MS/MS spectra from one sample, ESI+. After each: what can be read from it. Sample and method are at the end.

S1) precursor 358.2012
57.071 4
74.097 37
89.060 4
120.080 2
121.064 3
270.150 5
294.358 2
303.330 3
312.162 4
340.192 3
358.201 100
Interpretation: Fragments: 340.192 C21H26NO3+, 270.150 C17H20NO2+, 121.064 C8H9O+, 74.097 C4H12N+, 57.071 C4H9+. Ion formula C21H28NO4+; adduct and structure open. (p = 1.00). RT 4.2 min.

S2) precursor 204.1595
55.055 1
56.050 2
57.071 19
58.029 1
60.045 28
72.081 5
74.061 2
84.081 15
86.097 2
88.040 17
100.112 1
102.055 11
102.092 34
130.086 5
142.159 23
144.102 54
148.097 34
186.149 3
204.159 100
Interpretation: Peaks explained: 148.097 C6H14NO3+, 144.102 C7H14NO2+. Ion formula C10H22NO3+; adduct and structure open. Class: Carboxylic acids and derivatives. (p = 1.00). RT 4.2 min.

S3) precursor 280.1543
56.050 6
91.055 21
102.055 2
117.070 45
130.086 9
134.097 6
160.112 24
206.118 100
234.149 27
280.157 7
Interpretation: Fragments: 234.149 C14H20NO2+, 206.118 C12H16NO2+, 117.070 C9H9+. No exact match. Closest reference: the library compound, O=C(O)C(CO)NCCCc1ccccc1 ([M+H]+ 224.1281), shifted by +56.0262 (+C3H4O). So [M+H]+ of C15H21NO4. The scaffold is a hypothesis. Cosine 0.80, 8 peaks. RT 4.2 min.

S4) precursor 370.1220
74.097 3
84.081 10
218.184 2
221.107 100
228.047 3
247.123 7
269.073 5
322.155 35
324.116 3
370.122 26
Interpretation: Fragment formulas: 322.155 C19H20N3O2+, 247.123 C17H15N2+, 221.107 C15H13N2+, 84.081 C5H10N+. Likely formula C19H19N3O3S ([M+H]+, ion C19H20N3O3S+). Class: Benzothiazepines. (p = 0.98). RT 4.3 min.
Structure candidates for C19H19N3O3S [M+H]+, most likely first: 22% O=C(O)CN1CCN(C2=Nc3ccccc3S(=O)c3ccccc32)CC1 (in silico); 78% none of these

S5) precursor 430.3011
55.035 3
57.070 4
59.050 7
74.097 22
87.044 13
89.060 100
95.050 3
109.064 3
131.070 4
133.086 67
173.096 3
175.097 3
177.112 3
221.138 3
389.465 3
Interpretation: Main product ions: 133.086 C6H13O3+, 89.060 C4H9O2+, 87.044 C4H7O2+, 59.050 C3H7O+. Ion formula C19H44NO9+; adduct and structure open. Class: Organooxygen compounds. (p = 0.99). RT 4.3 min.

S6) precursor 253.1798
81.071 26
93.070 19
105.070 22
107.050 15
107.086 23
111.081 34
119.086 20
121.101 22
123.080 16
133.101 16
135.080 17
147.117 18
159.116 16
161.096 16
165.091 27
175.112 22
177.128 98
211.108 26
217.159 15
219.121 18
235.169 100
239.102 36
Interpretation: Peaks explained: 235.169 C15H23O2+, 177.128 C12H17O+. Likely formula C15H24O3 ([M+H]+, ion C15H25O3+). (p = 0.94). RT 4.3 min.

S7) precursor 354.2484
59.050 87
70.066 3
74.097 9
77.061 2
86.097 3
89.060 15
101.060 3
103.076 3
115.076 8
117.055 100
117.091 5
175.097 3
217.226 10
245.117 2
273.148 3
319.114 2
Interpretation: Peaks explained: 117.055 C5H9O3+, 89.060 C4H9O2+, 59.050 C3H7O+. Likely formula C16H32O7 ([M+NH4]+, ion C16H36NO7+). (p = 0.93). RT 4.3 min.
Structure candidates for C16H32O7 [M+NH4]+, most likely first: 18% COCCOCCOCCOCCOCCC(=O)OC(C)(C)C; 82% none of these

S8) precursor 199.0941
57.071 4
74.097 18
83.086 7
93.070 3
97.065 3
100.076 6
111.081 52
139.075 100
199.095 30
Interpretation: Likely formula C8H16O4 ([M+Na]+, ion C8H16NaO4+). This ion alone may not settle the call. (p = 0.92). RT 4.3 min.

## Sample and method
Source given for the study: environmental samples
Acquired on: Q Exactive HF
Preparation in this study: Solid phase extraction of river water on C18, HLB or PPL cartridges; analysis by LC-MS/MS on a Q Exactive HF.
Extract: HLB solid phase extraction
Material: river water dissolved organic matter
Data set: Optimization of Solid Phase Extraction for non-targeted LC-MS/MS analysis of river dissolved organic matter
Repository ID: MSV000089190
